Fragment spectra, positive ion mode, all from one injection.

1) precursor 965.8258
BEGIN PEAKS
'883.7562' '999' = C60H99O4+ loss of CH10N2O2
'921.7314' '141'
'327.2229' '95'
'907.7808' '81' = C59H103O6+ loss of C2H6N2
'921.7750' '78'
'921.7506' '77'
'905.7180' '57'
'797.8066' '57'
'882.7861' '50'
'882.7499' '47'
'643.5225' '45'
'771.7397' '34'
'905.7468' '34'
'907.7555' '33'
'620.5601' '28'
'617.4988' '22'
'617.5181' '21'
END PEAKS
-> Ion formula C61H109N2O6+; adduct and structure open. This ion alone may not settle the call. Estimated probability 0.96. RT = 10.6 min

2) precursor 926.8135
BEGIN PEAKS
'926.8135' '999' = C59H108NO6+ (precursor)
'605.5468' '181'
'625.5173' '106' = C41H69O4+
'909.7903' '79' = C59H105O6+ loss of NH3
'579.5320' '78'
'653.5477' '68'
'627.5338' '54' = C41H71O4+
'287.2367' '19' = C20H31O+
'341.3057' '16' = C21H41O3+
'203.1767' '9'
'269.2256' '9' = C20H29+
'339.2885' '9' = C21H39O3+
'629.5532' '9' = C41H73O4+
'603.5347' '8' = C39H71O4+
'313.2501' '8'
'891.7819' '8' = C59H103O5+ loss of H2O + NH3
'923.8531' '7'
'599.4964' '6'
END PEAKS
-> triacylglycerol; TG 56:5; C59H104O6; [M+NH4]+. Only the total of carbons and double bonds is known. RT = 10.6 min

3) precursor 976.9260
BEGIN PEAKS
'976.9255' '999' = C62H122NO6+ (precursor)
'705.6746' '176' = C46H89O4+
'677.6465' '128' = C44H85O4+
'703.6584' '115' = C46H87O4+
'577.5196' '71' = C37H69O4+
'881.8807' '56'
'563.5038' '54' = C36H67O4+
'717.6712' '53'
'691.6602' '48' = C45H87O4+
'689.6379' '40'
'675.6245' '34'
'549.4919' '31'
'591.5268' '22'
'731.6805' '17'
'535.4769' '14'
'782.5639' '13'
'882.8776' '11'
'959.9227' '11'
END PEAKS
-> Ion formula C62H122NO6+; adduct and structure open. Estimated probability 1.00. RT = 11.8 min

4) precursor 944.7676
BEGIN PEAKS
'944.7631' '999' = C59H103NNaO6+ (precursor)
'599.5021' '144'
'623.5014' '130'
'313.2736' '37' = C19H37O3+
'671.4991' '35' = C43H68NaO4+
'927.7501' '32'
'826.6896' '17'
'203.1880' '14'
'293.2224' '14'
'203.1773' '11'
'311.2352' '11' = C20H32NaO+
'287.2315' '9'
'173.1289' '8'
'645.5422' '8' = C39H74NaO5+
'161.1291' '8'
'601.5184' '7'
'599.5367' '7' = C38H72NaO3+
'927.8335' '6'
END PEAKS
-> Ion formula C59H103NNaO6+; adduct and structure open. This ion alone may not settle the call. Estimated probability 0.98. RT = 10.2 min

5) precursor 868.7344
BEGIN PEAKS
'868.7384' '999' = C53H99NNaO6+ (precursor)
'523.4695' '553' = C31H64NaO4+
'551.5125' '77'
'623.4987' '77' = C39H68NaO4+
'595.4803' '73'
'611.8730' '61'
'651.5422' '49'
'851.7391' '40'
'623.5250' '37'
'563.8036' '36'
'565.8217' '32'
'595.8463' '27'
'587.5487' '26'
'806.5962' '23'
'783.5910' '23'
'783.6266' '23'
'285.2401' '18'
'311.2504' '14'
END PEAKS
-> Ion formula C53H99NNaO6+; adduct and structure open. This ion alone may not settle the call. Estimated probability 0.98. RT = 10.1 min

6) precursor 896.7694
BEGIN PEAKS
'896.7674' '999' = C57H102NO6+ (precursor)
'551.5024' '588' = C35H67O4+
'623.5026' '259' = C41H67O4+
'879.7393' '80'
'311.2369' '33' = C22H31O+
'313.2744' '24' = C19H37O3+
'293.2257' '17'
'239.2354' '12'
END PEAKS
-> Level 3: TG 54:6 | C57H98O6 | [M+NH4]+. RT = 10.3 min

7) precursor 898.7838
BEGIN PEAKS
'898.7799' '999' = C57H104NO6+ (precursor)
'601.5181' '329' = C39H69O4+
'599.5010' '244'
'881.7556' '132'
'552.5052' '86'
'553.5070' '73'
'625.5048' '50' = C40H67NO4+•
'603.5315' '38'
'551.5059' '35' = C35H67O4+
'624.5048' '34'
'623.5085' '12'
'863.7397' '11'
'263.2363' '7'
'337.2755' '7'
'575.4965' '7'
END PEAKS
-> Precursor ion composition C57H104NO6+; no structure assigned. RT = 10.3 min

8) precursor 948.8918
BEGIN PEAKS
'948.8912' '999' = C60H118NO6+ (precursor)
'677.6426' '269' = C44H85O4+
'675.6259' '134'
'549.4845' '85'
'649.6109' '76' = C42H81O4+
'663.6289' '73' = C43H83O4+
'689.6387' '61'
'563.5011' '58'
'535.4734' '39' = C34H63O4+
'703.6542' '33'
'661.6094' '31'
'691.6563' '26'
'577.5133' '16'
'705.6723' '15'
'647.5907' '11'
'439.4133' '11' = C28H55O3+
'806.5885' '9'
'591.5109' '7'
END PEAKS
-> Lipid: TG 57:1 (C60H114O6, [M+NH4]+). RT = 11.5 min

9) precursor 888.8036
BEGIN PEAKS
'888.7957' '999' = C56H106NO6+ (precursor)
'589.5167' '152'
'603.5321' '109'
'591.5325' '104' = C38H71O4+
'617.5504' '80' = C40H73O4+
'601.5224' '57' = C39H69O4+
'563.5014' '48' = C36H67O4+
'615.5347' '42' = C40H71O4+
'870.8608' '35'
'575.5023' '29' = C37H67O4+
'587.4980' '26'
'577.5245' '25'
'631.5583' '21'
'629.5439' '19'
'561.4988' '19'
'871.7797' '19' = C56H103O6+ loss of NH3
'537.4812' '14'
'853.7732' '12'
END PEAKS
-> Lipid: TG 53:3 (C56H102O6, [M+NH4]+). RT = 10.6 min

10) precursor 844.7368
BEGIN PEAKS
'844.7397' '999' = C53H98NO6+ (precursor)
'573.4855' '330' = C37H65O4+
'547.4727' '251' = C35H63O4+
'599.5044' '106' = C39H67O4+
'827.7183' '85'
'545.4592' '59' = C35H61O4+
'571.4709' '52' = C37H63O4+
'549.4896' '48' = C35H65O4+
'575.5066' '32' = C37H67O4+
'601.5212' '28' = C39H69O4+
'809.6966' '23'
'809.7186' '14'
'311.2521' '13'
'521.4534' '13'
'545.7106' '11'
'337.2763' '11'
'263.2361' '9'
'559.4703' '8'
END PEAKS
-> Level 3: TG 50:4 | C53H94O6 | [M+NH4]+. Only the total of carbons and double bonds is known. RT = 10.0 min

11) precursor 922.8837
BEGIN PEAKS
'922.8788' '999' = C58H116NO6+ (precursor)
'649.6105' '239' = C42H81O4+
'663.6265' '168' = C43H83O4+
'677.6378' '136'
'537.4842' '88'
'523.4713' '66' = C33H63O4+
'635.5872' '28'
'909.9189' '25'
'705.6738' '24' = C46H89O4+
'509.4534' '24'
'909.8928' '22'
'621.5784' '19'
'579.5487' '19'
'481.4260' '14' = C30H57O4+
'905.7152' '13'
'691.6612' '11' = C45H87O4+
'691.6755' '10'
'836.7988' '10'
END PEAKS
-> triacylglycerol; TG 55:0; C58H112O6; [M+NH4]+. Only the total of carbons and double bonds is known. RT = 11.5 min

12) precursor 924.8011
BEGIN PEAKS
'924.7939' '999' = C59H106NO6+ (precursor)
'579.5319' '243'
'623.5003' '61'
'907.7618' '44'
'651.5302' '41'
'604.5455' '35' = C42H70NO+
'604.5244' '26' = C42H68O2+•
'907.8104' '21'
'603.5435' '20'
'293.2293' '18'
'820.7811' '17'
'820.7545' '17' = C55H98NO3+
'856.7343' '16'
'311.2382' '13' = C22H31O+
'341.3083' '12'
'651.5515' '9'
'811.8129' '9'
'730.6473' '9'
END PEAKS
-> triacylglycerol; TG 56:6; C59H102O6; [M+NH4]+. RT = 10.6 min

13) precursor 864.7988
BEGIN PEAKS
'864.7990' '999' = C54H106NO6+ (precursor)
'591.5340' '260' = C38H71O4+
'565.5181' '249' = C36H69O4+
'577.5169' '188' = C37H69O4+
'563.5014' '116' = C36H67O4+
'593.5483' '108' = C38H73O4+
'605.5471' '80'
'579.5339' '65' = C37H71O4+
'619.5613' '27'
'551.5016' '26' = C35H67O4+
'549.4818' '24'
'607.5645' '24' = C39H75O4+
'535.4684' '22'
'537.4893' '21' = C34H65O4+
'853.8466' '18'
'621.5795' '15' = C40H77O4+
'633.5815' '7'
'847.7615' '7'
END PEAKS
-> Level 3: TG 51:1 | C54H102O6 | [M+NH4]+. Sum composition; the individual chains are not resolved. RT = 10.8 min

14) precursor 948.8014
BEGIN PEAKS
'948.7975' '999' = C61H106NO6+ (precursor)
'603.5349' '154' = C39H71O4+
'627.5309' '109'
'931.7788' '77' = C61H103O6+ loss of NH3
'647.5002' '38'
'341.3078' '25' = C24H39N+•
'649.5162' '22'
'197.0815' '16' = C10H13O4+
'651.5461' '15' = C39H73NO6+•
'623.5084' '13'
'651.5250' '11'
'621.4876' '10' = C41H65O4+
'311.2339' '10'
'361.2732' '9' = C23H37O3+
'675.5876' '9'
'931.8631' '9'
'945.7812' '9'
'203.1781' '8'
END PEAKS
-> Lipid: TG 58:8 (C61H102O6, [M+NH4]+). RT = 10.4 min

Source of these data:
Source: Mus musculus
Material: Retina
Health: control
Genotype: db/m control
Method: positive ion mode
Title: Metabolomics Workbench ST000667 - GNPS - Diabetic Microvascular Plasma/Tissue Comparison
